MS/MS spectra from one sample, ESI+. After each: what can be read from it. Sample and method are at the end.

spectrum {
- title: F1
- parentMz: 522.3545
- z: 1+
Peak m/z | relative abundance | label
104.1076 | 187 | C5H14NO+
125.0011 | 60 | C2H6O4P+
166.0896 | 43 | 
181.0256 | 38 | 
184.0733 | 1000 | C5H15NO4P+
185.0774 | 74 | 
245.1525 | 58 | C16H21O2+
258.1073 | 34 | 
307.1454 | 39 | 
339.2882 | 88 | C21H39O3+
352.1820 | 36 | 
359.2375 | 40 | C19H36O4P+
387.2078 | 33 | 
411.2132 | 35 | 
423.1860 | 38 | 
480.3082 | 36 | 
504.3422 | 111 | C26H51NO6P+
522.3509 | 124 | C26H53NO7P+ (precursor)
}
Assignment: LPC 18:1, C26H52NO7P, [M+H]+; lysophosphatidylcholine by its class-specific fragments. Double-bond position and branching are not determined. Observed at 9.4 min.

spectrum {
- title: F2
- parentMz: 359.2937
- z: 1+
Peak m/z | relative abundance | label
95.0874 | 190 | C7H11+
107.0863 | 427 | C8H11+
109.1021 | 485 | C8H13+
121.1016 | 609 | C9H13+
133.1009 | 280 | C10H13+
135.1166 | 1000 | C10H15+
147.1172 | 173 | C11H15+
149.1335 | 768 | C11H17+
161.1340 | 248 | C12H17+
163.1484 | 268 | C12H19+
173.1319 | 156 | C13H17+
177.1265 | 193 | C12H17O+
177.1628 | 202 | C13H21+
187.1467 | 192 | C14H19+
195.1392 | 299 | C12H19O2+
249.1839 | 174 | C16H25O2+
263.1968 | 159 | 
359.2925 | 273 | C24H39O2+ (precursor)
}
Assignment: Putatively Lithocholic acid (C24H40O3, [M+H-H2O]+): CC(CCC(=O)O)C1CCC2C3CCC4CC(O)CCC4(C)C3CCC12C. Observed at 9.8 min.

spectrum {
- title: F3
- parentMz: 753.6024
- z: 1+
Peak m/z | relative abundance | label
135.1166 | 119 | C10H15+
149.1327 | 141 | C11H17+
163.1480 | 128 | C12H19+
177.1634 | 115 | C13H21+
181.1227 | 64 | C11H17O2+
191.1804 | 63 | C14H23+
195.1373 | 118 | C12H19O2+
209.1529 | 107 | C13H21O2+
223.1683 | 95 | C14H23O2+
231.2105 | 55 | C17H27+
245.2254 | 58 | C18H29+
249.1835 | 137 | C16H25O2+
263.1994 | 90 | C17H27O2+
323.2727 | 118 | C24H35+
341.2832 | 178 | C24H37O+
342.2882 | 59 | 
359.2941 | 1000 | C24H39O2+
360.2966 | 332 | 
}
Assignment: Composition C48H81O6+; not identified further. Observed at 10.0 min.

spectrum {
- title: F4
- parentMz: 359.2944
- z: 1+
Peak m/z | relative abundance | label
95.0865 | 333 | C7H11+
107.0870 | 500 | C8H11+
109.1014 | 645 | C8H13+
121.1014 | 752 | C9H13+
133.1015 | 302 | C10H13+
135.1170 | 1000 | C10H15+
147.1172 | 326 | C11H15+
149.1324 | 921 | C11H17+
151.1125 | 209 | C10H15O+
161.1313 | 264 | C12H17+
163.1479 | 513 | C12H19+
177.1262 | 298 | C12H17O+
177.1630 | 228 | C13H21+
189.1634 | 266 | C14H21+
195.1374 | 305 | C12H19O2+
249.1829 | 266 | C16H25O2+
263.2009 | 304 | C17H27O2+
359.2940 | 475 | C24H39O2+ (precursor)
}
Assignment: Composition C24H39O2+; not identified further. Likely class: Steroids and steroid derivatives. Observed at 10.0 min.

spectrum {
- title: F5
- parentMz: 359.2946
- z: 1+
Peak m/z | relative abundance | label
95.0866 | 367 | C7H11+
107.0860 | 542 | C8H11+
109.1014 | 422 | C8H13+
119.0852 | 230 | C9H11+
121.1020 | 827 | C9H13+
133.1014 | 270 | C10H13+
135.1172 | 1000 | C10H15+
147.1174 | 313 | C11H15+
149.1328 | 913 | C11H17+
161.1326 | 214 | C12H17+
163.1478 | 477 | C12H19+
177.1274 | 224 | C12H17O+
177.1643 | 307 | C13H21+
195.1372 | 323 | C12H19O2+
203.1793 | 208 | C15H23+
249.1850 | 231 | C16H25O2+
263.1984 | 233 | C17H27O2+
359.2930 | 455 | C24H39O2+ (precursor)
}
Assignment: Composition C24H39O2+; not identified further. Likely class: Steroids and steroid derivatives. Observed at 10.0 min.

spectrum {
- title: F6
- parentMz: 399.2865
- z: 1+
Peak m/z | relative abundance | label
105.0693 | 320 | 
107.0867 | 530 | C8H11+
109.1014 | 326 | C8H13+
121.1022 | 416 | C9H13+
123.1167 | 395 | C9H15+
133.1013 | 330 | C10H13+
135.1171 | 697 | C10H15+
147.1174 | 463 | C11H15+
149.1325 | 1000 | C11H17+
159.1192 | 293 | 
161.1310 | 496 | 
163.1128 | 355 | C11H15O+
163.1467 | 408 | 
203.1786 | 344 | 
213.1637 | 298 | 
323.2732 | 726 | 
324.2786 | 302 | 
359.2951 | 427 | 
}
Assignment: Neutral formula C24H40O3 ([M+Na]+); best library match Lithocholic acid, SMILES CC(CCC(=O)O)C1CCC2C3CCC4CC(O)CCC4(C)C3CCC12C. Observed at 10.1 min.

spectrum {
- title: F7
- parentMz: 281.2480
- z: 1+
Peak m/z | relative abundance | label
95.0880 | 448 | 
97.0658 | 352 | C6H9O+
105.0712 | 422 | C8H9+
107.0861 | 1000 | C8H11+
109.1016 | 787 | C8H13+
121.1017 | 614 | C9H13+
123.1178 | 364 | C9H15+
125.0972 | 439 | C8H13O+
133.1015 | 431 | C10H13+
135.1182 | 854 | C10H15+
141.1277 | 248 | C9H17O+
147.1174 | 394 | C11H15+
149.0239 | 295 | 
149.1321 | 584 | C11H17+
153.1295 | 367 | 
163.1481 | 450 | C12H19+
177.1634 | 260 | C13H21+
191.1781 | 312 | C14H23+
}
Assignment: Tentative composition C18H33O2+. Observed at 10.7 min.

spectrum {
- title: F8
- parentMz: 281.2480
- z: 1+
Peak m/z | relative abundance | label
91.0559 | 458 | C7H7+
95.0869 | 769 | C7H11+
105.0717 | 434 | C8H9+
107.0849 | 401 | C8H11+
109.1023 | 1000 | C8H13+
119.0863 | 770 | C9H11+
121.1022 | 631 | C9H13+
123.1179 | 512 | C9H15+
133.1012 | 719 | C10H13+
135.1178 | 972 | C10H15+
141.1268 | 400 | C9H17O+
147.1161 | 670 | C11H15+
149.0234 | 819 | 
149.1349 | 471 | 
161.1335 | 416 | 
163.1487 | 346 | C12H19+
245.2265 | 331 | C18H29+
254.1364 | 334 | 
}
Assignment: Composition C18H33O2+; not identified further. Observed at 10.7 min.

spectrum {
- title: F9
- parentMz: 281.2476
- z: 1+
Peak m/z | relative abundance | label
91.0539 | 501 | C7H7+
93.0709 | 390 | C7H9+
95.0871 | 478 | C7H11+
107.0861 | 537 | C8H11+
109.0663 | 385 | C7H9O+
109.1025 | 813 | C8H13+
119.0850 | 793 | C9H11+
121.1014 | 686 | C9H13+
123.1166 | 492 | C9H15+
133.1022 | 1000 | C10H13+
135.1188 | 465 | 
147.1185 | 581 | C11H15+
149.0251 | 775 | 
149.1329 | 376 | C11H17+
161.1312 | 387 | 
175.1502 | 374 | 
219.2106 | 381 | C16H27+
245.2307 | 401 | 
}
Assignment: Composition C18H33O2+; not identified further. Likely class: Fatty Acyls. Observed at 11.9 min.

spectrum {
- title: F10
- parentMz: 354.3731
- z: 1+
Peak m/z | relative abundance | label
103.0991 | 105 | 
116.1078 | 57 | C6H14NO+
121.0972 | 59 | 
124.8864 | 56 | 
130.1299 | 58 | 
176.1490 | 72 | 
191.1060 | 63 | 
200.1944 | 53 | 
230.0477 | 64 | 
241.2021 | 51 | 
243.1788 | 56 | 
264.2680 | 69 | 
275.1935 | 66 | 
284.2952 | 729 | C18H38NO+
285.2973 | 81 | 
311.1513 | 62 | 
312.3341 | 74 | 
354.3719 | 1000 | C23H48NO+ (precursor)
}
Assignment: Composition C23H48NO+; not identified further. Observed at 13.8 min.

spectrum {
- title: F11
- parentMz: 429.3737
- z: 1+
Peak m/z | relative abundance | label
72.8853 | 88 | 
109.1040 | 92 | 
145.1085 | 96 | 
149.0954 | 197 | C10H13O+
150.1000 | 151 | 
151.0731 | 119 | 
159.1174 | 102 | C12H15+
163.1118 | 229 | C11H15O+
165.0915 | 1000 | C10H13O2+
177.0890 | 299 | C11H13O2+
189.1241 | 90 | 
191.1050 | 138 | C12H15O2+
203.1104 | 111 | 
205.1223 | 200 | C13H17O2+
205.1669 | 101 | 
219.1392 | 144 | C14H19O2+
427.3419 | 138 | 
429.3782 | 87 | 
}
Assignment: Composition C29H49O2+; not identified further. Observed at 14.3 min.

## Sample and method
Species: Homo sapiens
Instrument: maXis
Study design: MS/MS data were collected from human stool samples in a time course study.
Method: maXis instrument, MS/MS
Material: stool
Data set: Human Stool Study from Human Stool
